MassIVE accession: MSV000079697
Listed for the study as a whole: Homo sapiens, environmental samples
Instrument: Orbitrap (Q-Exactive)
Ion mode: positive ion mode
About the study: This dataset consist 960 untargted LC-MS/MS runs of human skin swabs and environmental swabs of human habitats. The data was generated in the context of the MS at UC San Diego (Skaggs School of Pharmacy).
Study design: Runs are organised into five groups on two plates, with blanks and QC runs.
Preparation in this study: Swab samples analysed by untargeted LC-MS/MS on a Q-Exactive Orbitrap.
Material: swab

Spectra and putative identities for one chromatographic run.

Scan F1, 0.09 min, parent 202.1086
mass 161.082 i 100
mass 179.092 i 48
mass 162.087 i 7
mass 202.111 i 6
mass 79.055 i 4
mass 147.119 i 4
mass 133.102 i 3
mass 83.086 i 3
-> Composition C10H12N5+; not identified further. Confidence 0.99.

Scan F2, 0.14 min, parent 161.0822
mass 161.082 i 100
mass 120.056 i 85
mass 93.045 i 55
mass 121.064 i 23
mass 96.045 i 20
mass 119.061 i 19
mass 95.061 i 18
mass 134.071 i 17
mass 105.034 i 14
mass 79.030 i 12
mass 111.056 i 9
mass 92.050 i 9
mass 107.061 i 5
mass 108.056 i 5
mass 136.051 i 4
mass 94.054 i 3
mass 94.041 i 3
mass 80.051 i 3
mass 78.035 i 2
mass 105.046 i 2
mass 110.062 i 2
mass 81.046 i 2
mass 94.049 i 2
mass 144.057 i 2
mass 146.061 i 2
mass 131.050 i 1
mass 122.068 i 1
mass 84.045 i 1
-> Composition C8H9N4+; not identified further. Confidence 0.97.

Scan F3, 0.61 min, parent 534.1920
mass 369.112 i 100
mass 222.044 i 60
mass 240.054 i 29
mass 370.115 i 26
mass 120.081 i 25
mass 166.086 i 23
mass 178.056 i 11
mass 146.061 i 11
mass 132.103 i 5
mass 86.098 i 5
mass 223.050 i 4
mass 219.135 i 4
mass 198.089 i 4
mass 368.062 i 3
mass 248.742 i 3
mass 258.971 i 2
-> No annotation.

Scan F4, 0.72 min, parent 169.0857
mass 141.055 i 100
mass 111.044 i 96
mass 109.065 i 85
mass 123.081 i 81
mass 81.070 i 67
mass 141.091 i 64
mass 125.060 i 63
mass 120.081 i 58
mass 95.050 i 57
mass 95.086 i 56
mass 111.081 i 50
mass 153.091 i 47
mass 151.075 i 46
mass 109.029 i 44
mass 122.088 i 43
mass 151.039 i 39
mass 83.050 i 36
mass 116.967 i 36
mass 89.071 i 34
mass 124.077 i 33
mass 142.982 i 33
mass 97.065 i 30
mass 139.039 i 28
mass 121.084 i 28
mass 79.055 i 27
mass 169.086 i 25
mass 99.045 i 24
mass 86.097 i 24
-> Precursor ion composition C9H13O3+; no structure assigned.

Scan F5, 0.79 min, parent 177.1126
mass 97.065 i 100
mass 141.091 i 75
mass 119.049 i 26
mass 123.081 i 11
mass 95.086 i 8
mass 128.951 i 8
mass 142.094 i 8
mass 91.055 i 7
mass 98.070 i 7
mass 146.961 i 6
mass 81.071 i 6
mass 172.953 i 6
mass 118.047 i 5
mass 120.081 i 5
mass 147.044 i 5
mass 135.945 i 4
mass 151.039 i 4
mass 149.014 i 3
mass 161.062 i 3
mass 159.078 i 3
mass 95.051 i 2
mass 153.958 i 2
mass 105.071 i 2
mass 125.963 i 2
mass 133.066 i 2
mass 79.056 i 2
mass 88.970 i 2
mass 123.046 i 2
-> Assigned ions: 141.091 C8H13O2+, 123.081 C8H11O+, 97.065 C6H9O+, 95.086 C7H11+. C8H17O4+; most likely C8H16O4 as [M+H]+. No structure assigned. Confidence 0.97.
Possible structures for C8H16O4 [M+H]+ (probability): CC(O)C1(O)CCC(O)OC1C (in silico): 0.18; 2,3-Dihydropyrenophorolic acid, CC(O)CCC(O)CCC(=O)O: 0.04; none of these: 0.78

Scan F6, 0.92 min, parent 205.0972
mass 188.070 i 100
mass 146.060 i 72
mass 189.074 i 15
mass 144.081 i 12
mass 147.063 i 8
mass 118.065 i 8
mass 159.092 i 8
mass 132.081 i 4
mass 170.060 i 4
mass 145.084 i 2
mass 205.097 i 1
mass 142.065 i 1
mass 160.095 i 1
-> Fragments: 188.070 C11H10NO2+, 146.060 C9H8NO+, 144.081 C10H10N+. [M+H]+, C11H12N2O2, NC(Cc1c[nH]c2ccccc12)C(=O)O, Tryptophan [level 2] The isomer O=C(O)CNCc1c[nH]c2ccccc12 fits about as well.

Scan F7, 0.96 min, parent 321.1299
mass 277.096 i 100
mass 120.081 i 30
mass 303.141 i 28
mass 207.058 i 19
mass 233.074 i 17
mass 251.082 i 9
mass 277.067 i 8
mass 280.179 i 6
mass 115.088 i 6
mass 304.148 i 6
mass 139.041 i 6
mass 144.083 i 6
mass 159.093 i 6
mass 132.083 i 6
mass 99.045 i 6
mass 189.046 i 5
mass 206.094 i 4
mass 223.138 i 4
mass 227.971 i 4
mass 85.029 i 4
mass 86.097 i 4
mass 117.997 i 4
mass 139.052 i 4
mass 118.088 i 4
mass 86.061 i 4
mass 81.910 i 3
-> Not annotated.

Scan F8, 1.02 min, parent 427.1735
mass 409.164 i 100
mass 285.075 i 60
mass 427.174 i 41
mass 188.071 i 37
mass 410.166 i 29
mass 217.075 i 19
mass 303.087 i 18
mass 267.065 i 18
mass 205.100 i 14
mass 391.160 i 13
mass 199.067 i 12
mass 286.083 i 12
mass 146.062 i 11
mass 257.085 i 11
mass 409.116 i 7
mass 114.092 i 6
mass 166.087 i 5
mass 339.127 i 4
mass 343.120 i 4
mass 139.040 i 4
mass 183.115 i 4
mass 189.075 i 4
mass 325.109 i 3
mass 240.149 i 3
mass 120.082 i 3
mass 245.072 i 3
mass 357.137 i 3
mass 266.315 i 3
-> No confident match or formula.

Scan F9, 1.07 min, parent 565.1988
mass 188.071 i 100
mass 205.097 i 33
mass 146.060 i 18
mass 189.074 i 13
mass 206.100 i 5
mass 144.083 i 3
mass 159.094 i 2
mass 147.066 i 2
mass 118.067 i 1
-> Not annotated.

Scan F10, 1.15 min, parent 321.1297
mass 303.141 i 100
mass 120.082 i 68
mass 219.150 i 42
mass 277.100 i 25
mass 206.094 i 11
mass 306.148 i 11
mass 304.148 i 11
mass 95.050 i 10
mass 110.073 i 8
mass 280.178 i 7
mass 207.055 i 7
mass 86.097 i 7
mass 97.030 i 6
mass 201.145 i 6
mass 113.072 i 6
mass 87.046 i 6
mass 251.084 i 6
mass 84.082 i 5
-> No confident match or formula.

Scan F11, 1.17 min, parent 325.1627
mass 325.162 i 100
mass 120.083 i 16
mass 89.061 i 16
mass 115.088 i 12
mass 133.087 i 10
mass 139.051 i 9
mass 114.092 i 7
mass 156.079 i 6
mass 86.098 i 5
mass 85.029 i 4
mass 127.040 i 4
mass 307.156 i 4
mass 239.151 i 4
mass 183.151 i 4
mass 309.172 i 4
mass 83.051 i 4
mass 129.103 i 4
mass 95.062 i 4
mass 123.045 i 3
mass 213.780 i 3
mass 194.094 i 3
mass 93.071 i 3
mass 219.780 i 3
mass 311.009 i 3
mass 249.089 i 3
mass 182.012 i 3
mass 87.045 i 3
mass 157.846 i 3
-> Unknown.

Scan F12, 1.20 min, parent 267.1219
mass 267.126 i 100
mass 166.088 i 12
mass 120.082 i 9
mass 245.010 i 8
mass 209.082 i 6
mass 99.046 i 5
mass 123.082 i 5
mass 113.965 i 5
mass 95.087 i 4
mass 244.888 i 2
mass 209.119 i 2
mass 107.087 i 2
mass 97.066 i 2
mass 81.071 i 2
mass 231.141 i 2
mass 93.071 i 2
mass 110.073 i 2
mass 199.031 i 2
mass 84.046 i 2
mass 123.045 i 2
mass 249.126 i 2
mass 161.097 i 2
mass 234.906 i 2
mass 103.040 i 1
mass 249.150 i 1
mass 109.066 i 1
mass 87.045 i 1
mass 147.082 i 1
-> Not annotated.

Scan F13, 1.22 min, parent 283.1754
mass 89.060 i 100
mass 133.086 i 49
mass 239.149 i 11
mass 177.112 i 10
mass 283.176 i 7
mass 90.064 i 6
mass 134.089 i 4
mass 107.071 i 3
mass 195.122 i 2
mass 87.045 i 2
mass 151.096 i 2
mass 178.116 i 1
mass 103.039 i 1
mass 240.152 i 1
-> Assigned ions: 133.086 C6H13O3+, 89.060 C4H9O2+. Level 2: Hexaethylene glycol | C12H26O7 | [M+H]+ | OCCOCCOCCOCCOCCOCCO A positional isomer or stereoisomer could give the same spectrum.

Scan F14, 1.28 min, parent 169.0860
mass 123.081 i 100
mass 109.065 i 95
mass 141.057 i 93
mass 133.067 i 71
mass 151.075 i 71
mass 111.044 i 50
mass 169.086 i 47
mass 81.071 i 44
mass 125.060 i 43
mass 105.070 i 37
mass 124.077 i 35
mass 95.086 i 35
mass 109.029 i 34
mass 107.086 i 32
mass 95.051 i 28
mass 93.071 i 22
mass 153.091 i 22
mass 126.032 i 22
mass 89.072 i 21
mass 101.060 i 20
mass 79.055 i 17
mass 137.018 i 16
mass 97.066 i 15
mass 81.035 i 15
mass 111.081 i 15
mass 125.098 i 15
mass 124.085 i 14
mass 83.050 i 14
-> Peaks explained: 123.081 C8H11O+, 109.065 C7H9O+. Composition C9H13O3+; not identified further. Confidence 1.00.

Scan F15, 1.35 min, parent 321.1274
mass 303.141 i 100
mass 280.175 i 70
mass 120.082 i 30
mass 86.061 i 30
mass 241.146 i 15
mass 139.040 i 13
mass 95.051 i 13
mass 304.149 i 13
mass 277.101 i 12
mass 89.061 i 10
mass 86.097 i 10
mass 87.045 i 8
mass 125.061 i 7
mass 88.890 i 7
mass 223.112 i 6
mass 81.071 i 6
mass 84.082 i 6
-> Not annotated.

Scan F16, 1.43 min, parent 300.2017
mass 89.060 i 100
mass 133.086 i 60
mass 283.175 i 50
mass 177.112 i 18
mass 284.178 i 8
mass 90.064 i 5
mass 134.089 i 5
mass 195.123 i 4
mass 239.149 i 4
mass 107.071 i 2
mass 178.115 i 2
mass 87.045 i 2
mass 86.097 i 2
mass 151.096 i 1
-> Fragment formulas: 283.175 C12H27O7+, 133.086 C6H13O3+, 89.060 C4H9O2+. C12H26O7, seen as [M+NH4]+; assigned to Hexaethylene glycol, OCCOCCOCCOCCOCCOCCO. Confidence 0.94.
Possible structures for C12H26O7 [M+NH4]+ (probability): Hexaethylene glycol, OCCOCCOCCOCCOCCOCCO: 0.94; none of these: 0.06

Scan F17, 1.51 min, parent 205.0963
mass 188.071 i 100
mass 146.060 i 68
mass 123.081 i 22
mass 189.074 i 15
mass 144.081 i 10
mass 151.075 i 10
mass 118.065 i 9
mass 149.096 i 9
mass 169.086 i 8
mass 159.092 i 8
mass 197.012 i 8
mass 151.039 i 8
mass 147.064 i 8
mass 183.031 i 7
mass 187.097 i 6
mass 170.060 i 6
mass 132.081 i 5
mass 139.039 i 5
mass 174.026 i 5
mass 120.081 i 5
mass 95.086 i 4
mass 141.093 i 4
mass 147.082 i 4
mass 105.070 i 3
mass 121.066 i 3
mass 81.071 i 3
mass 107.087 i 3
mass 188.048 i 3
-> Fragments: 188.071 C11H10NO2+, 146.060 C9H8NO+. Formula C11H12N2O2, ion [M+H]+. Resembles Tryptophan (NC(Cc1c[nH]c2ccccc12)C(=O)O) but not peak for peak; possibly an isomer. Could also be O=C(O)CNCc1c[nH]c2ccccc12.

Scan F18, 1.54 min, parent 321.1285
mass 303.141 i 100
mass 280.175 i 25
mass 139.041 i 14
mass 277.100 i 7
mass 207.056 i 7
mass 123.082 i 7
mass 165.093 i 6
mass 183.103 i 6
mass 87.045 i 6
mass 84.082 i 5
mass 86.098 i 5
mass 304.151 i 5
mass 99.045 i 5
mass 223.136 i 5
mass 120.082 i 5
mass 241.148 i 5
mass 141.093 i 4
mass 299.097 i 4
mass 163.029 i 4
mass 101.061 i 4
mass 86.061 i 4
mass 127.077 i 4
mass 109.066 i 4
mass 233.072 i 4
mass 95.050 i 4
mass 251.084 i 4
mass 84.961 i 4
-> No annotation.

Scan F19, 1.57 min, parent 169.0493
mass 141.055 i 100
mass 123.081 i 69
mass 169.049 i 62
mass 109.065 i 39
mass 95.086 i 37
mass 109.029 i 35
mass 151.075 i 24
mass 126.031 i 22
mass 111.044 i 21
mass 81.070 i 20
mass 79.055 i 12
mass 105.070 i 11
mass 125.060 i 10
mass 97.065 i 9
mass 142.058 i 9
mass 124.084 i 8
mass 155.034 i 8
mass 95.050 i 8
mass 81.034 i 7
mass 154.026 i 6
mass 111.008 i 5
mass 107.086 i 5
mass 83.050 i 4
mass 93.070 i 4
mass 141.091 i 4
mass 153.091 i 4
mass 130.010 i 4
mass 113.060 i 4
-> Main product ions: 141.055 C7H9O3+, 111.044 C6H7O2+, 109.029 C6H5O2+. C8H9O4+; most likely C8H8O4 as [M+H]+. No structure assigned. Confidence 0.95.
Possible structures for C8H8O4 [M+H]+ (probability): 2,6-Dimethoxyquinone, COC1=CC(=O)C=C(OC)C1=O: 0.18; 2,5-Dimethoxy-1,4-benzoquinone, COC1=CC(=O)C(OC)=CC1=O: 0.14; 4,5-dimethoxycyclohexa-3,5-diene-1,2-dione, COC1=CC(=O)C(=O)C=C1OC: 0.05; 3,5-dimethoxycyclohexa-3,5-diene-1,2-dione, COC1=CC(=O)C(=O)C(OC)=C1: 0.04; none of these: 0.59

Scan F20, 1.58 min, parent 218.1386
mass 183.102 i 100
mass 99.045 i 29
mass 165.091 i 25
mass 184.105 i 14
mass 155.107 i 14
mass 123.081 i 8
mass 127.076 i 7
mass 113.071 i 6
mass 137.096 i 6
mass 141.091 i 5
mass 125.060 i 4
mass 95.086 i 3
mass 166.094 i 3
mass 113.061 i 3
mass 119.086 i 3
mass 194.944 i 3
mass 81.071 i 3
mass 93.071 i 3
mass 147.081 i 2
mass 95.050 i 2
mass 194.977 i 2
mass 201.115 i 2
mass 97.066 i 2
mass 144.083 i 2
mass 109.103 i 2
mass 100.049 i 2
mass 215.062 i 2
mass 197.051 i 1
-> Fragments: 183.102 C10H15O3+, 165.091 C10H13O2+, 99.045 C5H7O2+. C10H20NO4+; most likely C10H16O4 as [M+NH4]+. No structure assigned. Confidence 0.99.
Possible structures for C10H16O4 [M+NH4]+ (probability): 6,9-dioxo-decanoic acid, CC(=O)CCC(=O)CCCCC(=O)O: 0.18; none of these: 0.82

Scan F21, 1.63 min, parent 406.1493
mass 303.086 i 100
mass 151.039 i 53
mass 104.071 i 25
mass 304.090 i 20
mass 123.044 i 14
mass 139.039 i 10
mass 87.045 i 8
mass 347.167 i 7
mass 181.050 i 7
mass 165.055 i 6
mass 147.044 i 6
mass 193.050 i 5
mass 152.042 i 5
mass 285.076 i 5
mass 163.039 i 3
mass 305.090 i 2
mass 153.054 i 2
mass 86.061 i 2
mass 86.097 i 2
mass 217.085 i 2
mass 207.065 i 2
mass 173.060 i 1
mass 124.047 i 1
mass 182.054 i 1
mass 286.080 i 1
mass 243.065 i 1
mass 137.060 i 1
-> Assigned ions: 303.086 C16H15O6+, 151.039 C8H7O3+, 104.071 C4H10NO2+. C20H24NO8+; most likely C20H23NO8 as [M+H]+. No structure assigned. Class: Flavonoids. Confidence 0.95.
Possible structures for C20H23NO8 [M+H]+ (probability): O=C(O)CCCNCc1c(O)cc(O)c2c1OC(c1ccc(O)c(O)c1)C(O)C2 (in silico): 0.20; none of these: 0.80

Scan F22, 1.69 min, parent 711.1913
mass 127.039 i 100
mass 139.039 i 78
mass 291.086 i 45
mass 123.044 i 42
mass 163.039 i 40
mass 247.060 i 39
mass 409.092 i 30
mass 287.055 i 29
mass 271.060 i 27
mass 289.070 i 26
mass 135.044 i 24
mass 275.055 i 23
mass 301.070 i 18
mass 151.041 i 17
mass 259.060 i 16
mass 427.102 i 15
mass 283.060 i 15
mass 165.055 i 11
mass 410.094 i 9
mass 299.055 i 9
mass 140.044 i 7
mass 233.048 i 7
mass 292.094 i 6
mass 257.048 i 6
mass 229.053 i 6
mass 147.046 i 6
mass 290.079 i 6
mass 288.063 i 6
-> Fragments: 139.039 C7H7O3+, 127.039 C6H7O3+. C35H35O16+; most likely C35H34O16 as [M+H]+. No structure assigned. Confidence 0.98.
Possible structures for C35H34O16 [M+H]+ (probability): Oc1cc(O)c2c(c1)OC(c1ccc(O)c(O)c1)C(OC1OCC(O)C(O)C1O)C2c1c(O)cc(O)c2c1OC(c1ccc(O)c(O)c1)C(O)C2 (in silico): 0.16; Oc1cc(O)c2c(c1)OC(c1ccc(O)c(O)c1)C(O)C2c1c(OC2OCC(O)C(O)C2O)cc(O)c2c1OC(c1ccc(O)c(O)c1)C(O)C2: 0.06; none of these: 0.78
